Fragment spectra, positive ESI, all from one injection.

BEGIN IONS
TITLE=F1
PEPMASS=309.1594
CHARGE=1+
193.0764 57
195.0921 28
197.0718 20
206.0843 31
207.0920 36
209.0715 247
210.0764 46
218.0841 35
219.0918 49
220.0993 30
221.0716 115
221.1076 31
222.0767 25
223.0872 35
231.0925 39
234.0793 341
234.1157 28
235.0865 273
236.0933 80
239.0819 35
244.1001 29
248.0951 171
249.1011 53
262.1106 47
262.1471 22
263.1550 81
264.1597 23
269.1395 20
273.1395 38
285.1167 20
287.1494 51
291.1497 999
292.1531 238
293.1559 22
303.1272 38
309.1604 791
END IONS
Likely formula C19H20N2O2 ([M+H]+, ion C19H21N2O2+). Elutes at 1391 s.
Fragment ions: 193.0764 C13H9N2+ (C6H12O2 lost) | 209.0715 C13H9N2O+ (C6H12O lost) | 219.0918 C15H11N2+ (C4H10O2 lost) | 221.0716 C14H9N2O+ (C5H12O lost) | 234.0793 C15H10N2O+• | 235.0865 C15H11N2O+ (C4H10O lost) | 248.0951 C16H12N2O+• | 263.1550 C18H19N2+ (CH2O2 lost) | 291.1497 C19H19N2O+ (H2O lost) | 309.1604 C19H21N2O2+ precursor

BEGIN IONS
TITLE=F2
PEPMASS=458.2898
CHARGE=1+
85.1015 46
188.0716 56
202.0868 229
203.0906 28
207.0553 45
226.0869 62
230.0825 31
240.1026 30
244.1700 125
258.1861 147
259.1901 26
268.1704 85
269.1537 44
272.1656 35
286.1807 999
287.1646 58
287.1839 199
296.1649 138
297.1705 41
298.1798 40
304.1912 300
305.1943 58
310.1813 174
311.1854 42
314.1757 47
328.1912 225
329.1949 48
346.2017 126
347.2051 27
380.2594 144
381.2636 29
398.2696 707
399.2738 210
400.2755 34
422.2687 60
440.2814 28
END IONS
Ion formula C27H40NO5+; adduct and structure open. Elutes at 1427 s.
Fragment ions: 85.1015 C6H13+ | 188.0716 C11H10NO2+ | 202.0868 C12H12NO2+ | 226.0869 C14H12NO2+ | 244.1700 C16H22NO+ | 258.1861 C17H24NO+ | 268.1704 C18H22NO+ (C9H18O4 lost) | 269.1537 C18H21O2+ (C9H19NO3 lost) | 286.1807 C18H24NO2+ (C9H16O3 lost) | 287.1646 C18H23O3+ (C9H17NO2 lost) | 296.1649 C19H22NO2+ (C8H18O3 lost) | 304.1912 C18H26NO3+ (C9H14O2 lost) | 310.1813 C20H24NO2+ (C7H16O3 lost) | 314.1757 C19H24NO3+ (C8H16O2 lost) | 328.1912 C20H26NO3+ (C7H14O2 lost) | 346.2017 C20H28NO4+ (C7H12O lost) | 380.2594 C25H34NO2+ (C2H6O3 lost) | 398.2696 C25H36NO3+ (C2H4O2 lost) | 422.2687 C27H36NO3+ (2 H2O lost)

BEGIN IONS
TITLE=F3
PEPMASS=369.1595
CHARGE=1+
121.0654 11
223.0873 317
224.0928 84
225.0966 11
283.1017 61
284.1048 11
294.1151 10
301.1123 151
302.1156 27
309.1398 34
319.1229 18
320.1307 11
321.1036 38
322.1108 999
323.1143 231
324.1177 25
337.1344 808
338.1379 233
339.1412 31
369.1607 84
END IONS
Ion formula C24H21N2O2+; adduct and structure open. Elutes at 1356 s.
Fragment ions: 223.0873 C14H11N2O+ (C10H10O lost) | 322.1108 C22H14N2O+• | 337.1344 C23H17N2O+ (CH4O lost) | 369.1607 C24H21N2O2+ precursor

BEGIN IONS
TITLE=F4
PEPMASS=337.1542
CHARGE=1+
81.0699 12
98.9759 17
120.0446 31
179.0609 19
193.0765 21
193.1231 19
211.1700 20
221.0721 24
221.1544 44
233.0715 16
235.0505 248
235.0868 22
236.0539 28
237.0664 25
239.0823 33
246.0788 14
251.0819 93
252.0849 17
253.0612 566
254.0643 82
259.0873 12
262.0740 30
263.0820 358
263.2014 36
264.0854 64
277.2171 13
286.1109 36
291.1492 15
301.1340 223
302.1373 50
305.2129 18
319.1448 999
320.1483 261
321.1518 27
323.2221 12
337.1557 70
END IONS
Likely formula C20H20N2O3 ([M+H]+, ion C20H21N2O3+). Elutes at 1421 s.
Fragment ions: 251.0819 C15H11N2O2+ (C5H10O lost) | 253.0612 C14H9N2O3+ (C6H12 lost) | 263.0820 C16H11N2O2+ (C4H10O lost) | 301.1340 C20H17N2O+ (2 H2O lost) | 319.1448 C20H19N2O2+ (H2O lost) | 337.1557 C20H21N2O3+ precursor

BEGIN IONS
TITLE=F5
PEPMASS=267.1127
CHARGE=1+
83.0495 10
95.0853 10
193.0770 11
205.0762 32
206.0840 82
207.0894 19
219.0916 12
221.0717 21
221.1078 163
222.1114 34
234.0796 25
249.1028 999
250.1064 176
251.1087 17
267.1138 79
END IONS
Likely formula C16H14N2O2 ([M+H]+, ion C16H15N2O2+). Elutes at 1435 s.
Fragment ions: 221.1078 C15H13N2+ (CH2O2 lost) | 249.1028 C16H13N2O+ (H2O lost) | 267.1138 C16H15N2O2+ precursor

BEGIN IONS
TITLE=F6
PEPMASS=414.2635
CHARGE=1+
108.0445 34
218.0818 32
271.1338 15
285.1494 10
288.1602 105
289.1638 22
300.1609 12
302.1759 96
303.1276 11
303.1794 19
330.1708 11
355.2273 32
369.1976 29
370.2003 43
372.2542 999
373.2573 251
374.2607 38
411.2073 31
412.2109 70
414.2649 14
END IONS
Likely formula C25H35NO4 ([M+H]+, ion C25H36NO4+). Elutes at 1394 s.
Fragment ions: 288.1602 C17H22NO3+ (C8H14O lost) | 302.1759 C18H24NO3+ (C7H12O lost) | 372.2542 C23H34NO3+ (C2H2O lost) | 414.2649 C25H36NO4+ precursor

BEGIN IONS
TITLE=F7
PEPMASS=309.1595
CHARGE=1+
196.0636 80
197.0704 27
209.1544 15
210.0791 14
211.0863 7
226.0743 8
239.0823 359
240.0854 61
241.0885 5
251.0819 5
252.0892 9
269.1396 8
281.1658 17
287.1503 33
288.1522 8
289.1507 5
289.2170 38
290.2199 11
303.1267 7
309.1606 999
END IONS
Ion formula C19H21N2O2+; adduct and structure open. Elutes at 1369 s.
Fragment ions: 196.0636 C12H8N2O+• | 197.0704 C12H9N2O+ (C7H12O lost) | 239.0823 C14H11N2O2+ (C5H10 lost) | 281.1658 C18H21N2O+ (CO lost) | 309.1606 C19H21N2O2+ precursor

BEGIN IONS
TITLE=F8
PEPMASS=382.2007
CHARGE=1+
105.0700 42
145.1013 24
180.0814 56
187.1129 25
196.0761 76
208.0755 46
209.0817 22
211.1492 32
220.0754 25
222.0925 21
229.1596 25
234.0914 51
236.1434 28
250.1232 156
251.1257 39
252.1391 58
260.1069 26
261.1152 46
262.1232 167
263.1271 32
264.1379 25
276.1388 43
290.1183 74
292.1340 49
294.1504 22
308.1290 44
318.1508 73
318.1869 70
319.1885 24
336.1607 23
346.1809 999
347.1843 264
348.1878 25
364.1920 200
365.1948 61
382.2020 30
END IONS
Ion formula C23H28NO4+; adduct and structure open. Elutes at 1350 s.
Fragment ions: 105.0700 C8H9+ | 180.0814 C13H10N+ | 196.0761 C13H10NO+ (C10H18O3 lost) | 208.0755 C14H10NO+ (C9H18O3 lost) | 234.0914 C16H12NO+ (C7H16O3 lost) | 250.1232 C17H16NO+ (C6H12O3 lost) | 252.1391 C17H18NO+ (C6H10O3 lost) | 262.1232 C18H16NO+ (C5H12O3 lost) | 276.1388 C19H18NO+ (C4H10O3 lost) | 292.1340 C19H18NO2+ (C4H10O2 lost) | 308.1290 C19H18NO3+ (C4H10O lost) | 318.1508 C21H20NO2+ (C2H8O2 lost) | 318.1869 C22H24NO+ (CH2O2 + H2O lost) | 346.1809 C23H24NO2+ (2 H2O lost) | 364.1920 C23H26NO3+ (H2O lost) | 382.2020 C23H28NO4+ precursor

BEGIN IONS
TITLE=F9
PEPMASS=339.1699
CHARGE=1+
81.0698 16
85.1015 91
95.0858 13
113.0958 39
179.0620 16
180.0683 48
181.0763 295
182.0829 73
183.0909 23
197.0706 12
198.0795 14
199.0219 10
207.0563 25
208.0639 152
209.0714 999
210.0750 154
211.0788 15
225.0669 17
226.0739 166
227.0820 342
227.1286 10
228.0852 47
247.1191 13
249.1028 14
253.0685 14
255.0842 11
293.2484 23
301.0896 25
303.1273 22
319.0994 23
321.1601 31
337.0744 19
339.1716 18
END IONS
Likely formula C20H22N2O3 ([M+H]+, ion C20H23N2O3+). Elutes at 1389 s.
Structure candidates for C20H22N2O3 [M+H]+, most likely first: CCCCCCC(=O)N1c2ccccc2Nc2c(C(=O)O)cccc21 (in silico): 0.16 | something else: 0.84
Fragment ions: 85.1015 C6H13+ | 181.0763 C12H9N2+ (C8H14O3 lost) | 208.0639 C13H8N2O+• | 209.0714 C13H9N2O+ (C7H14O2 lost) | 226.0739 C13H10N2O2+• | 227.0820 C13H11N2O2+ (C7H12O lost) | 339.1716 C20H23N2O3+ precursor

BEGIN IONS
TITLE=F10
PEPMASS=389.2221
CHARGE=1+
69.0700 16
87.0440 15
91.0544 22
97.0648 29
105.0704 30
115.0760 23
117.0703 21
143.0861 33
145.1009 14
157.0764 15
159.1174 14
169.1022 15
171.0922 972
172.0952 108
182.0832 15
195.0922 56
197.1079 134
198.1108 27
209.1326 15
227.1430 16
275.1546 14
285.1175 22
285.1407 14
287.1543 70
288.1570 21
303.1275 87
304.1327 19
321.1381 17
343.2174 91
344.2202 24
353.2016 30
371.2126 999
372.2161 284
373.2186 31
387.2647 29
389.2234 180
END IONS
Likely formula C25H28N2O2 ([M+H]+, ion C25H29N2O2+). Elutes at 1386 s.
Fragment ions: 171.0922 C11H11N2+ | 195.0922 C13H11N2+ (C12H18O2 lost) | 197.1079 C13H13N2+ (C12H16O2 lost) | 287.1543 C20H19N2+ (C5H10O2 lost) | 343.2174 C24H27N2+ (CH2O2 lost) | 371.2126 C25H27N2O+ (H2O lost) | 389.2234 C25H29N2O2+ precursor

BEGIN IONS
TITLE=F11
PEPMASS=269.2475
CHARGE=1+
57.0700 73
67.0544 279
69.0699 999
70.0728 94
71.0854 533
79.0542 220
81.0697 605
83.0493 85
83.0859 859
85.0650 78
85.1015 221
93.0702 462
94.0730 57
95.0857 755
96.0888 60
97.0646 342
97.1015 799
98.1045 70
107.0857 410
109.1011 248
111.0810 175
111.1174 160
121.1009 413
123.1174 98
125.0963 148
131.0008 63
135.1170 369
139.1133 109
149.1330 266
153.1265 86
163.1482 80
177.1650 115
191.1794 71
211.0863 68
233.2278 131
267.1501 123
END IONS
Ion formula C17H33O2+; adduct and structure open. Elutes at 1423 s.
Structure candidates for C17H34O3 [M+H-H2O]+, most likely first: methyl 7-hydroxyhexadecanoate, CCCCCCCCCC(O)CCCCCC(=O)OC: 0.07 | methyl 10-hydroxyhexadecanoate, CCCCCCC(O)CCCCCCCCC(=O)OC: 0.07 | methyl 8-hydroxyhexadecanoate, CCCCCCCCC(O)CCCCCCC(=O)OC: 0.06 | methyl 6-hydroxyhexadecanoate, CCCCCCCCCCC(O)CCCCC(=O)OC: 0.05 | methyl 9-hydroxyhexadecanoate, CCCCCCCC(O)CCCCCCCC(=O)OC: 0.03 | something else: 0.72
Fragment ions: 57.0700 C4H9+ | 67.0544 C5H7+ | 69.0699 C5H9+ | 71.0854 C5H11+ (C12H22O2 lost) | 79.0542 C6H7+ (C11H26O2 lost) | 81.0697 C6H9+ (C11H24O2 lost) | 83.0493 C5H7O+ (C12H26O lost) | 83.0859 C6H11+ (C11H22O2 lost) | 85.0650 C5H9O+ (C12H24O lost) | 85.1015 C6H13+ (C11H20O2 lost) | 93.0702 C7H9+ (C10H24O2 lost) | 95.0857 C7H11+ (C10H22O2 lost) | 97.0646 C6H9O+ (C11H24O lost) | 97.1015 C7H13+ (C10H20O2 lost) | 107.0857 C8H11+ (C9H22O2 lost) | 109.1011 C8H13+ (C9H20O2 lost) | 111.0810 C7H11O+ (C10H22O lost) | 111.1174 C8H15+ (C9H18O2 lost) | 121.1009 C9H13+ (C8H20O2 lost) | 123.1174 C9H15+ (C8H18O2 lost) | 125.0963 C8H13O+ (C9H20O lost) | 135.1170 C10H15+ (C7H18O2 lost) | 191.1794 C14H23+ (C3H10O2 lost) | 233.2278 C17H29+ (2 H2O lost)

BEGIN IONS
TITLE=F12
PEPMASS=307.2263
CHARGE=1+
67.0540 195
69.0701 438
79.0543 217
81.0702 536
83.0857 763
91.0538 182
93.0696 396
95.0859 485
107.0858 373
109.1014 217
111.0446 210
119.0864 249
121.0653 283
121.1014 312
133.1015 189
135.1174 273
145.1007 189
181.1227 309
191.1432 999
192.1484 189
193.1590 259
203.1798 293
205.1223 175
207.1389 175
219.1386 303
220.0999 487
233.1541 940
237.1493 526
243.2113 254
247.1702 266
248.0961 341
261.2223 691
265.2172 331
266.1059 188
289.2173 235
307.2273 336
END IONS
Ion formula C19H31O3+; adduct and structure open. Elutes at 1455 s.
Fragment ions: 67.0540 C5H7+ | 69.0701 C5H9+ | 79.0543 C6H7+ | 81.0702 C6H9+ | 83.0857 C6H11+ | 91.0538 C7H7+ | 93.0696 C7H9+ | 95.0859 C7H11+ | 107.0858 C8H11+ | 109.1014 C8H13+ (C11H18O3 lost) | 111.0446 C6H7O2+ (C13H24O lost) | 119.0864 C9H11+ (C10H20O3 lost) | 121.0653 C8H9O+ (C11H22O2 lost) | 121.1014 C9H13+ (C10H18O3 lost) | 133.1015 C10H13+ (C9H18O3 lost) | 135.1174 C10H15+ (C9H16O3 lost) | 145.1007 C11H13+ (C8H18O3 lost) | 181.1227 C11H17O2+ (C8H14O lost) | 191.1432 C13H19O+ (C6H12O2 lost) | 193.1590 C13H21O+ (C6H10O2 lost) | 203.1798 C15H23+ (C4H8O3 lost) | 205.1223 C13H17O2+ (C6H14O lost) | 207.1389 C13H19O2+ (C6H12O lost) | 219.1386 C14H19O2+ (C5H12O lost) | 233.1541 C15H21O2+ (C4H10O lost) | 237.1493 C14H21O3+ (C5H10 lost) | 243.2113 C18H27+ (CH2O2 + H2O lost) | 247.1702 C16H23O2+ (C3H8O lost) | 261.2223 C18H29O+ (CH2O2 lost) | 265.2172 C17H29O2+ (C2H2O lost) | 289.2173 C19H29O2+ (H2O lost) | 307.2273 C19H31O3+ precursor

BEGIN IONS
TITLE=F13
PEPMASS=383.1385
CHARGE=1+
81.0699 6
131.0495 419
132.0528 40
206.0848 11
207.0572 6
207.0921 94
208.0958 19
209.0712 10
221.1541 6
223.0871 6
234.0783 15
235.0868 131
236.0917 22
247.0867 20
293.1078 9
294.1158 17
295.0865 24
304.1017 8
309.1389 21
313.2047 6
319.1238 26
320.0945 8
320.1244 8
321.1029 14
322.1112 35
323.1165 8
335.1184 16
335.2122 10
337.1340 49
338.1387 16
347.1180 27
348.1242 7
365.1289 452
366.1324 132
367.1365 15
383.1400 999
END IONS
Likely formula C24H18N2O3 ([M+H]+, ion C24H19N2O3+). Elutes at 1432 s.
Fragment ions: 131.0495 C9H7O+ | 207.0921 C14H11N2+ (C10H8O3 lost) | 235.0868 C15H11N2O+ (C9H8O2 lost) | 247.0867 C16H11N2O+ (C8H8O2 lost) | 295.0865 C20H11N2O+ (C4H8O2 lost) | 309.1389 C22H17N2+ (C2H2O3 lost) | 319.1238 C23H15N2+ (CH2O2 + H2O lost) | 337.1340 C23H17N2O+ (CH2O2 lost) | 347.1180 C24H15N2O+ (2 H2O lost) | 365.1289 C24H17N2O2+ (H2O lost) | 383.1400 C24H19N2O3+ precursor

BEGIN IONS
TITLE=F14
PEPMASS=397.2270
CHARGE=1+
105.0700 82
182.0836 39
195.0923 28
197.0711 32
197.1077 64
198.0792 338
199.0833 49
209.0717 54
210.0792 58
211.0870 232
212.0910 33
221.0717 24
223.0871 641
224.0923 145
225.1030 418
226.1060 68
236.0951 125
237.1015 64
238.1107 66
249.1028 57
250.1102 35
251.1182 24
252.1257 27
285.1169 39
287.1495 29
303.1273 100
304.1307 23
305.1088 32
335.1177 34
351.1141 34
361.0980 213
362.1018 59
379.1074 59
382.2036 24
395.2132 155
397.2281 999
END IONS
Ion formula C27H29N2O+; adduct and structure open. Elutes at 1396 s.
Fragment ions: 105.0700 C8H9+ | 195.0923 C13H11N2+ | 197.0711 C12H9N2O+ | 197.1077 C13H13N2+ | 198.0792 C12H10N2O+• | 209.0717 C13H9N2O+ (C14H20 lost) | 211.0870 C13H11N2O+ (C14H18 lost) | 223.0871 C14H11N2O+ (C13H18 lost) | 225.1030 C14H13N2O+ (C13H16 lost) | 236.0951 C15H12N2O+• | 238.1107 C15H14N2O+• | 249.1028 C16H13N2O+ (C11H16 lost) | 397.2281 C27H29N2O+ precursor

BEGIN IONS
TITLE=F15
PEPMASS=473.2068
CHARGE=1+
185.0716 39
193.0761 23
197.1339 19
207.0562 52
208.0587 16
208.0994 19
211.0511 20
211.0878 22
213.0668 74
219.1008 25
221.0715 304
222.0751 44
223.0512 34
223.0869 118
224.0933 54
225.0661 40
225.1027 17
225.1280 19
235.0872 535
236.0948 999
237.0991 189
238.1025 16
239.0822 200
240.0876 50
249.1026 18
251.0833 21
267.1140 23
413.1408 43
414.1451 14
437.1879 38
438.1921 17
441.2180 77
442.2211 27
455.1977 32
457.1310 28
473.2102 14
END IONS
Likely formula C28H28N2O5 ([M+H]+, ion C28H29N2O5+). Elutes at 1350 s.
Fragment ions: 207.0562 C13H7N2O+ | 213.0668 C12H9N2O2+ | 221.0715 C14H9N2O+ | 223.0869 C14H11N2O+ | 225.0661 C13H9N2O2+ | 235.0872 C15H11N2O+ | 236.0948 C15H12N2O+• | 239.0822 C14H11N2O2+ | 413.1408 C26H21O5+ (C2H8N2 lost) | 473.2102 C28H29N2O5+ precursor

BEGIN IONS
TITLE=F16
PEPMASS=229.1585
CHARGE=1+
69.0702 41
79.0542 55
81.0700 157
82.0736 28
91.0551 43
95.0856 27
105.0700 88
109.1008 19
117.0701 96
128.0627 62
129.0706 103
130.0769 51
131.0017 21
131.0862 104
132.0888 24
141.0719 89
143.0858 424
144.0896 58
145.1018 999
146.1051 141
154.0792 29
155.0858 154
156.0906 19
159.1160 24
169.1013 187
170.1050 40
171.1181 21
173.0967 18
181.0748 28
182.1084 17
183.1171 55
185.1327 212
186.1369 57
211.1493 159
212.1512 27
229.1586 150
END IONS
Ion formula C16H21O+; adduct and structure open. Elutes at 1392 s.
Fragment ions: 69.0702 C5H9+ (C11H12O lost) | 79.0542 C6H7+ (C10H14O lost) | 81.0700 C6H9+ (C10H12O lost) | 91.0551 C7H7+ (C9H14O lost) | 105.0700 C8H9+ (C8H12O lost) | 117.0701 C9H9+ (C7H12O lost) | 129.0706 C10H9+ (C6H12O lost) | 131.0862 C10H11+ (C6H10O lost) | 143.0858 C11H11+ (C5H10O lost) | 145.1018 C11H13+ (C5H8O lost) | 155.0858 C12H11+ (C4H10O lost) | 169.1013 C13H13+ (C3H8O lost) | 183.1171 C14H15+ (C2H6O lost) | 185.1327 C14H17+ (C2H4O lost) | 211.1493 C16H19+ (H2O lost) | 229.1586 C16H21O+ precursor

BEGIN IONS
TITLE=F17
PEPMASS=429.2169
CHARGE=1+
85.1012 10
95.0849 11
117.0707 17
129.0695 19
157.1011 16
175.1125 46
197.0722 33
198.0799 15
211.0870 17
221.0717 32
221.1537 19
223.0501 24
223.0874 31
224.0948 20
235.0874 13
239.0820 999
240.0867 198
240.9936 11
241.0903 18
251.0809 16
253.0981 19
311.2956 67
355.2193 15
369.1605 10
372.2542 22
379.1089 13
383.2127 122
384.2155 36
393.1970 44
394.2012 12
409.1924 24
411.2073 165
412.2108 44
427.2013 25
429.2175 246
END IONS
Tentative composition C27H29N2O3+. Elutes at 1428 s.
Fragment ions: 175.1125 C12H15O+ | 239.0820 C14H11N2O2+ (C13H18O lost) | 383.2127 C26H27N2O+ (CH2O2 lost) | 393.1970 C27H25N2O+ (2 H2O lost) | 411.2073 C27H27N2O2+ (H2O lost) | 429.2175 C27H29N2O3+ precursor

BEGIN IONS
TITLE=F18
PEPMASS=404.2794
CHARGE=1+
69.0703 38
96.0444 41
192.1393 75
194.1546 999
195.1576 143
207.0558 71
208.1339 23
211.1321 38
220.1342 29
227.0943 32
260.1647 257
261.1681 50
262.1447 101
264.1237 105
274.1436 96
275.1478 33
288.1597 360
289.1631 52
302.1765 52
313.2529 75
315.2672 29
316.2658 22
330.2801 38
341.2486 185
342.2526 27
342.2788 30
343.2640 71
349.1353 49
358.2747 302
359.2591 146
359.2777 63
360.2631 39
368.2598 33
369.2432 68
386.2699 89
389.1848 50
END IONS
Likely formula C24H37NO4 ([M+H]+, ion C24H38NO4+). Elutes at 1441 s.
Fragment ions: 96.0444 C5H6NO+ | 192.1393 C12H18NO+ | 194.1546 C12H20NO+ | 260.1647 C16H22NO2+ (C8H16O2 lost) | 262.1447 C15H20NO3+ (C9H18O lost) | 264.1237 C14H18NO4+ (C10H20 lost) | 274.1436 C16H20NO3+ (C8H18O lost) | 288.1597 C17H22NO3+ (C7H16O lost) | 302.1765 C18H24NO3+ (C6H14O lost) | 313.2529 C22H33O+ (C2H5NO3 lost) | 341.2486 C23H33O2+ (CH5NO2 lost) | 343.2640 C23H35O2+ (CH3NO2 lost) | 358.2747 C23H36NO2+ (CH2O2 lost) | 359.2591 C23H35O3+ (CH3NO lost) | 369.2432 C24H33O3+ (H2O + NH3 lost) | 386.2699 C24H36NO3+ (H2O lost)

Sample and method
Organism or sample type: Pseudomonas aurantiaca
Acquired on: maXis
Preparation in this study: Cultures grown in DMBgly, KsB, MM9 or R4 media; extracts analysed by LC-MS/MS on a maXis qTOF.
Sample metadata: medium: KsB; strain: PB-St2
Study: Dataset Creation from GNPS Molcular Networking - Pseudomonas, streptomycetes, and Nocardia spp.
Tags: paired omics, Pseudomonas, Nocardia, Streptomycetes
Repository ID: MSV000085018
